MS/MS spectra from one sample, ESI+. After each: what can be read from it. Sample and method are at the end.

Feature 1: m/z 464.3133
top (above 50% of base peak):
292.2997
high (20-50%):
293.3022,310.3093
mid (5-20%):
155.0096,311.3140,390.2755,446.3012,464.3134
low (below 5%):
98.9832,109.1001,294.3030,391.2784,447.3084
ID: [M+H]+ of LPE O-18:2, C23H46NO6P; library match, given at the level the spectrum supports. Elutes at 6.4 min.
Peaks: 464.3134 precursor | 446.3012 C23H45NO5P+ (H2O lost) | 390.2755 C20H41NO4P+ (C3H6O2 lost) | 310.3093 C20H40NO+ | 292.2997 C20H38N+ | 155.0096 C3H8O5P+

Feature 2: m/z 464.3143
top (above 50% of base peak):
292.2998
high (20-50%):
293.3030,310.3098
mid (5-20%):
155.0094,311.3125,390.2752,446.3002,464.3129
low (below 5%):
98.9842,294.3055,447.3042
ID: LPE O-18:2, C23H46NO6P, [M+H]+ (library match). (ether lysophosphatidylethanolamine). Elutes at 6.4 min.
Peaks: 464.3129 precursor | 446.3002 C23H45NO5P+ (H2O lost) | 390.2752 C20H41NO4P+ (C3H6O2 lost) | 310.3098 C20H40NO+ | 292.2998 C20H38N+ | 155.0094 C3H8O5P+

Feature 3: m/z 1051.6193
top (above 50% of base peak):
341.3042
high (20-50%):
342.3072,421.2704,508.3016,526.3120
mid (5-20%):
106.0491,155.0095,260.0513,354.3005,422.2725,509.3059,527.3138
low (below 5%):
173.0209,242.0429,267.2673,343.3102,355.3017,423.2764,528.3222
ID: The ion is C48H97N2O18P2+. Class: Glycerophospholipids. (p = 0.95). Elutes at 6.6 min.
Peaks: 267.2673 C18H35O+ | 260.0513 C6H15NO8P+ | 173.0209 C3H10O6P+ | 155.0095 C3H8O5P+ | 106.0491 C3H8NO3+

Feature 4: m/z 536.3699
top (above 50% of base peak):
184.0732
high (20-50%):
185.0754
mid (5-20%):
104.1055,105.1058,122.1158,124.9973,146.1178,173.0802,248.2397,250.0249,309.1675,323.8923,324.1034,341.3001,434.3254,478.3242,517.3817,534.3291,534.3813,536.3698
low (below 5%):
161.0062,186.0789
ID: Lipid: LPC 19:1 (C27H54NO7P, [M+H]+). Double-bond position and branching are not determined. Elutes at 6.6 min.
Peaks: 536.3698 precursor | 478.3242 C24H49NO6P+ (C3H6O lost) | 434.3254 C26H44NO4+ | 173.0802 C8H13O4+ | 146.1178 C7H16NO2+ | 104.1055 C5H14NO+

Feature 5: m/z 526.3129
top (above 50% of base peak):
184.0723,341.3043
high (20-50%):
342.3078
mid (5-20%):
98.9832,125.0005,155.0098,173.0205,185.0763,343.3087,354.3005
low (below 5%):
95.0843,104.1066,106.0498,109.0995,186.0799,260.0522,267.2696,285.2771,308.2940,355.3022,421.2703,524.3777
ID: Lipid LPS 18:0 (C24H48NO9P, [M+H]+); chains and positions are not fixed. (p = 0.94). Elutes at 6.7 min.
Peaks: 354.3005 C21H40NO3+ | 341.3043 C21H41O3+ | 173.0205 C3H10O6P+ | 155.0098 C3H8O5P+ | 98.9832 H4O4P+ | 95.0843 C7H11+

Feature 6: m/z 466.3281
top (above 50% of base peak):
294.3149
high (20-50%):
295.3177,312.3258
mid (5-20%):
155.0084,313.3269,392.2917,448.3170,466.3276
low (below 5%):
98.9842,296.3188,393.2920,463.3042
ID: Ion C23H49NO6P+, likely [M+H]+ of C23H48NO6P; structure open. Class: Glycerophospholipids. (p = 0.98). Elutes at 7.0 min.
Structure candidates for C23H48NO6P [M+H]+, most likely first: CCCCCCCCC=CCCCCCCCCNCCOP(=O)(O)OCC(O)CO (in silico) (9%) | not listed (91%)
Peaks: 466.3276 precursor | 448.3170 C23H47NO5P+ (H2O lost) | 392.2917 C20H43NO4P+ (C3H6O2 lost) | 312.3258 C20H42NO+ | 294.3149 C20H40N+

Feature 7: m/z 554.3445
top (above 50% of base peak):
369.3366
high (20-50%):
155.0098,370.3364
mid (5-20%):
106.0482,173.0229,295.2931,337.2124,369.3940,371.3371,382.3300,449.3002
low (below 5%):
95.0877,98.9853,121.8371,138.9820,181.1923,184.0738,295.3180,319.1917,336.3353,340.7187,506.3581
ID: The ion is C26H53NO9P+. Class: Glycerophospholipids. (p = 1.00). Elutes at 7.5 min.
Peaks: 449.3002 C23H46O6P+ | 382.3300 C23H44NO3+ | 369.3366 C23H45O3+ | 337.2124 C16H34O5P+ | 155.0098 C3H8O5P+

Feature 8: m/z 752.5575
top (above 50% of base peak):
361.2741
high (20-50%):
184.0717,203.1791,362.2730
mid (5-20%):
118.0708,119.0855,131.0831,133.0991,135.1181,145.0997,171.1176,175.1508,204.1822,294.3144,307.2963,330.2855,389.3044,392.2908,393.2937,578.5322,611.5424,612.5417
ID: The ion is C43H79NO7P+. Class: Glycerophospholipids. (p = 0.99). Elutes at 7.5 min.
Peaks: 612.5417 C37H75NO3P+ | 389.3044 C25H41O3+ | 307.2963 C21H39O+ | 294.3144 C20H40N+ | 203.1791 C15H23+ | 145.0997 C11H13+ | 119.0855 C9H11+

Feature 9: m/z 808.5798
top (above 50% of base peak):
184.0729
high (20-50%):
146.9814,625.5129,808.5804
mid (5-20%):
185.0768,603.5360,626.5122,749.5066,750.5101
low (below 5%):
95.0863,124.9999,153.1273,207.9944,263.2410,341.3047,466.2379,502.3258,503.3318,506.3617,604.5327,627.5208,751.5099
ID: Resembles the [M+Na]+ spectrum of PC 36:1 (m/z 810.5983); the precursor differs by -H2. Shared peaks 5, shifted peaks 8. Formula C44H84NO8P, [M+Na]+. The scaffold is a hypothesis. Elutes at 7.6 min.
Peaks: 808.5804 precursor | 749.5066 C41H75NaO8P+ (C3H9N lost) | 146.9814 C2H5NaO4P+

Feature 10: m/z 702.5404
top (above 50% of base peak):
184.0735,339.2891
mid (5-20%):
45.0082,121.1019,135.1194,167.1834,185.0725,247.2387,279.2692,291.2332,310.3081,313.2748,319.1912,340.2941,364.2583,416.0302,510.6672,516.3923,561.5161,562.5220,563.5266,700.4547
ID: The ion is C39H77NO7P+. Class: Glycerophospholipids. (p = 1.00). Elutes at 7.8 min.
Peaks: 364.2583 C18H39NO4P+ | 339.2891 C21H39O3+ | 313.2748 C22H35N+• | 310.3081 C20H40NO+

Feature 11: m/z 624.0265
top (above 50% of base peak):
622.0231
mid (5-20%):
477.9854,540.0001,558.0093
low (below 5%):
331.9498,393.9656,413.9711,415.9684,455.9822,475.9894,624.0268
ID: No confident match or formula. Elutes at 8.3 min.

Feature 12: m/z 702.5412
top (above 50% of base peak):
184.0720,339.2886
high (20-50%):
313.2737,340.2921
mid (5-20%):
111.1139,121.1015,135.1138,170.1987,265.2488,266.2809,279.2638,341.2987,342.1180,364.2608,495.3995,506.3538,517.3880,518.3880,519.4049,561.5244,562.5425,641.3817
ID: The ion is C39H77NO7P+. (p = 1.00). Elutes at 8.4 min.
Peaks: 561.5244 C37H69O3+ | 339.2886 C21H39O3+ | 313.2737 C19H37O3+ | 121.1015 C9H13+

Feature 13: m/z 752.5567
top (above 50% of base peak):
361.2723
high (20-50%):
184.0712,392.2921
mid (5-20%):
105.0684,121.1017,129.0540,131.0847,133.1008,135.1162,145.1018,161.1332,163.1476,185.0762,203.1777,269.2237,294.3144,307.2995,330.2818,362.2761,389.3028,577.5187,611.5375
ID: The ion is C43H79NO7P+. Class: Glycerophospholipids. (p = 1.00). Elutes at 8.6 min.
Peaks: 611.5375 C41H71O3+ | 389.3028 C25H41O3+ | 361.2723 C23H37O3+ | 307.2995 C21H39O+ | 294.3144 C20H40N+ | 269.2237 C20H29+ | 203.1777 C15H23+ | 163.1476 C12H19+ | 135.1162 C10H15+ | 133.1008 C10H13+ | 131.0847 C10H11+ | 129.0540 C6H9O3+ | 105.0684 C8H9+

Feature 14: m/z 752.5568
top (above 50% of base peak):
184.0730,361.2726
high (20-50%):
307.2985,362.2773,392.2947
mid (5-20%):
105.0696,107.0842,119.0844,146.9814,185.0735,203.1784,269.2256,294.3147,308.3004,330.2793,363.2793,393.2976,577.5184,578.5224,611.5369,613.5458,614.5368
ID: The ion is C43H79NO7P+. Class: Glycerophospholipids. (p = 1.00). Elutes at 9.1 min.
Peaks: 611.5369 C41H71O3+ | 578.5224 C33H73NO4P+ | 577.5184 C37H69O4+ | 393.2976 C24H41O4+ | 392.2947 C27H38NO+ | 361.2726 C23H37O3+ | 330.2793 C22H36NO+ | 307.2985 C21H39O+ | 294.3147 C20H40N+ | 269.2256 C20H29+ | 203.1784 C15H23+ | 119.0844 C9H11+ | 107.0842 C8H11+ | 105.0696 C8H9+

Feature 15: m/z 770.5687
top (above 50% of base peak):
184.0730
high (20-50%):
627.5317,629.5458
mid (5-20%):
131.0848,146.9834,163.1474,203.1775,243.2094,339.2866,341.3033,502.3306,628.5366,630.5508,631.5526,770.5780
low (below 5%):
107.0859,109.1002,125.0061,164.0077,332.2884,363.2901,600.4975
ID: The ion is C43H81NO8P+. Class: Glycerophospholipids. (p = 0.96). Elutes at 9.5 min.
Peaks: 629.5458 C41H73O4+ | 627.5317 C41H71O4+ | 600.4975 C38H66NO4+ | 341.3033 C21H41O3+ | 339.2866 C21H39O3+ | 243.2094 C18H27+ | 203.1775 C15H23+ | 163.1474 C12H19+ | 146.9834 C4H4O4P+ | 131.0848 C10H11+ | 109.1002 C8H13+ | 107.0859 C8H11+

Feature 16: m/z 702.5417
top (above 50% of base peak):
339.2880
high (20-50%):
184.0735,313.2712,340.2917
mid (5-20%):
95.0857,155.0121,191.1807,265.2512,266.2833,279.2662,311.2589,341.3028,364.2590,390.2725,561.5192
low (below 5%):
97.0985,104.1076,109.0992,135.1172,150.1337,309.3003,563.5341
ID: The ion is C39H77NO7P+. (p = 1.00). Elutes at 10.0 min.
Peaks: 563.5341 C37H71O3+ | 561.5192 C37H69O3+ | 390.2725 C20H41NO4P+ | 364.2590 C18H39NO4P+ | 341.3028 C21H41O3+ | 339.2880 C21H39O3+ | 313.2712 C19H37O3+ | 279.2662 C19H35O+ | 266.2833 C18H36N+ | 265.2512 C18H33O+ | 135.1172 C10H15+ | 95.0857 C7H11+

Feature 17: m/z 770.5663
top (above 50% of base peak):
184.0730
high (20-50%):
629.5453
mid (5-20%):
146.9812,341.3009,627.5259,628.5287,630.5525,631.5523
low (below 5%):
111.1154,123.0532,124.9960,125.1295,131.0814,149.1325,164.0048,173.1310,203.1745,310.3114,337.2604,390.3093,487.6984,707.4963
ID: The ion is C43H81NO8P+. Class: Glycerophospholipids. (p = 1.00). Elutes at 10.1 min.
Peaks: 630.5525 C37H77NO4P+ | 629.5453 C41H73O4+ | 111.1154 C8H15+

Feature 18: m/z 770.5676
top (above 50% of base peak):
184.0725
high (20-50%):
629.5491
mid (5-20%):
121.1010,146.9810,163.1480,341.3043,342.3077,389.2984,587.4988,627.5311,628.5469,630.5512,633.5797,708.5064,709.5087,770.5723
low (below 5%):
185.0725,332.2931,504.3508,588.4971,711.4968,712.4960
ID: The ion is C43H81NO8P+. Class: Glycerophospholipids. (p = 0.98). Elutes at 10.6 min.
Peaks: 770.5723 precursor | 711.4968 C40H72O8P+ (C3H9N lost) | 709.5087 C41H74O7P+ (C2H7NO lost) | 633.5797 C41H77O4+ | 629.5491 C41H73O4+ | 627.5311 C41H71O4+ | 588.4971 C37H66NO4+ | 587.4988 C38H67O4+ | 341.3043 C21H41O3+ | 332.2931 C22H38NO+ | 163.1480 C12H19+ | 121.1010 C9H13+

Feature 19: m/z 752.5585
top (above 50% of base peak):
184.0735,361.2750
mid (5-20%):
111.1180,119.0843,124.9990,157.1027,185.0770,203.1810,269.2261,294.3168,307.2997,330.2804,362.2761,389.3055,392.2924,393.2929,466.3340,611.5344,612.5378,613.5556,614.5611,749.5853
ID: The ion is C43H79NO7P+. Class: Glycerophospholipids. (p = 0.98). Elutes at 10.8 min.
Peaks: 613.5556 C41H73O3+ | 611.5344 C41H71O3+ | 361.2750 C26H35N+• | 307.2997 C21H39O+ | 269.2261 C20H29+ | 124.9990 C2H6O4P+ | 119.0843 C9H11+

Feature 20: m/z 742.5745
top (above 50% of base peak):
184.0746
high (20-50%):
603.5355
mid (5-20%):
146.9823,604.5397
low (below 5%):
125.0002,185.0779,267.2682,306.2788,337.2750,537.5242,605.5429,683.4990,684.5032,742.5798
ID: Ion C42H81NO7P+, likely [M+H]+ of C42H80NO7P; structure open. Class: Glycerophospholipids. (p = 0.91). Elutes at 11.1 min.
Peaks: 683.4990 C39H72O7P+ (C3H9N lost) | 603.5355 C39H71O4+ | 146.9823 C4H4O4P+

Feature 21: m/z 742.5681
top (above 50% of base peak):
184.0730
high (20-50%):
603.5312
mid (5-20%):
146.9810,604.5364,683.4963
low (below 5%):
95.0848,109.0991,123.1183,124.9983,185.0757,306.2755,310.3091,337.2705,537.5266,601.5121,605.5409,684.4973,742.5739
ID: Ion C42H81NO7P+, likely [M+H]+ of C42H80NO7P; structure open. (p = 0.91). Elutes at 11.2 min.
Peaks: 742.5739 precursor | 683.4963 C39H72O7P+ (C3H9N lost) | 603.5312 C39H71O4+ | 124.9983 C2H6O4P+

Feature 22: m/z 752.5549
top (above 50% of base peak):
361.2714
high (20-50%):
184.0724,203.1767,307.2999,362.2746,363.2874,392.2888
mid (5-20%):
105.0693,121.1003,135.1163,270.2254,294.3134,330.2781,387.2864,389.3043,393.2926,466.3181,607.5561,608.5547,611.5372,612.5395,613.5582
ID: The ion is C43H79NO7P+. Class: Glycerophospholipids. (p = 0.99). Elutes at 12.4 min.
Peaks: 611.5372 C41H71O3+ | 608.5547 C38H74NO4+ | 392.2888 C20H43NO4P+ | 389.3043 C25H41O3+ | 387.2864 C25H39O3+ | 363.2874 C23H39O3+ | 361.2714 C23H37O3+ | 330.2781 C22H36NO+ | 307.2999 C21H39O+ | 294.3134 C20H40N+ | 135.1163 C10H15+ | 121.1003 C9H13+ | 105.0693 C8H9+

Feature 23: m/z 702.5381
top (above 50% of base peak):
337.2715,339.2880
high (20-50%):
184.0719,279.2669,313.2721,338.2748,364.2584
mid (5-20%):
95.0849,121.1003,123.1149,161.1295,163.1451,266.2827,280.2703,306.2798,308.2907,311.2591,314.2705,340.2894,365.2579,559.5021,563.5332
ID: The ion is C39H77NO7P+. Class: Glycerophospholipids. (p = 0.99). Elutes at 12.4 min.
Peaks: 563.5332 C37H71O3+ | 559.5021 C37H67O3+ | 364.2584 C18H39NO4P+ | 339.2880 C21H39O3+ | 337.2715 C21H37O3+ | 313.2721 C19H37O3+ | 311.2591 C22H33N+• | 279.2669 C19H35O+ | 266.2827 C18H36N+ | 121.1003 C9H13+ | 95.0849 C7H11+

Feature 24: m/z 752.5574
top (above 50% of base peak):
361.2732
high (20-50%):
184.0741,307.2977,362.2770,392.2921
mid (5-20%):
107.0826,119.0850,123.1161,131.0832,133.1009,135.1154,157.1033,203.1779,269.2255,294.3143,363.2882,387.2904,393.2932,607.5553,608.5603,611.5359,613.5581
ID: The ion is C43H79NO7P+. Class: Glycerophospholipids. (p = 0.99). Elutes at 12.4 min.
Peaks: 611.5359 C41H71O3+ | 608.5603 C38H74NO4+ | 363.2882 C23H39O3+ | 361.2732 C23H37O3+ | 307.2977 C21H39O+ | 294.3143 C20H40N+ | 269.2255 C20H29+ | 203.1779 C15H23+ | 135.1154 C10H15+ | 133.1009 C10H13+ | 123.1161 C9H15+ | 119.0850 C9H11+

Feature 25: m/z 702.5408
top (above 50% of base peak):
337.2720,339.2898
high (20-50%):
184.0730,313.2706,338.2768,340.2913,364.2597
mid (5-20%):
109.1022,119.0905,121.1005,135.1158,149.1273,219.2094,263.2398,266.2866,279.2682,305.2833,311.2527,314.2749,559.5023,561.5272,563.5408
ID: The ion is C39H77NO7P+. Class: Glycerophospholipids. (p = 0.99). Elutes at 12.4 min.
Peaks: 559.5023 C37H67O3+ | 337.2720 C21H37O3+ | 313.2706 C19H37O3+ | 305.2833 C21H37O+ | 279.2682 C19H35O+ | 219.2094 C16H27+ | 135.1158 C10H15+ | 121.1005 C9H13+

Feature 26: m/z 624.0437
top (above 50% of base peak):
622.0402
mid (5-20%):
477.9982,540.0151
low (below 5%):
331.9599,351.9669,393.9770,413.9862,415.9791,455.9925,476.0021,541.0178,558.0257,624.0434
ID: Unassigned. Elutes at 12.5 min.

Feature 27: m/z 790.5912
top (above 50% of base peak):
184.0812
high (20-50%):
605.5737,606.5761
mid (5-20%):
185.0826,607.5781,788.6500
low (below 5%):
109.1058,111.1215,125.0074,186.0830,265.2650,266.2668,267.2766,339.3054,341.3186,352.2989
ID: Lipid PS O-37:1 (C43H84NO9P, [M+H]+); chains and positions are not fixed. (p = 0.90). Elutes at 12.7 min.
Peaks: 606.5761 C39H76NO3+ | 352.2989 C25H38N+ | 341.3186 C25H41+

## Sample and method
Source: Homo sapiens
Acquired on: maXis
Material: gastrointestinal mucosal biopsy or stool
Method: organic extract, maXis
Study: Human dataset
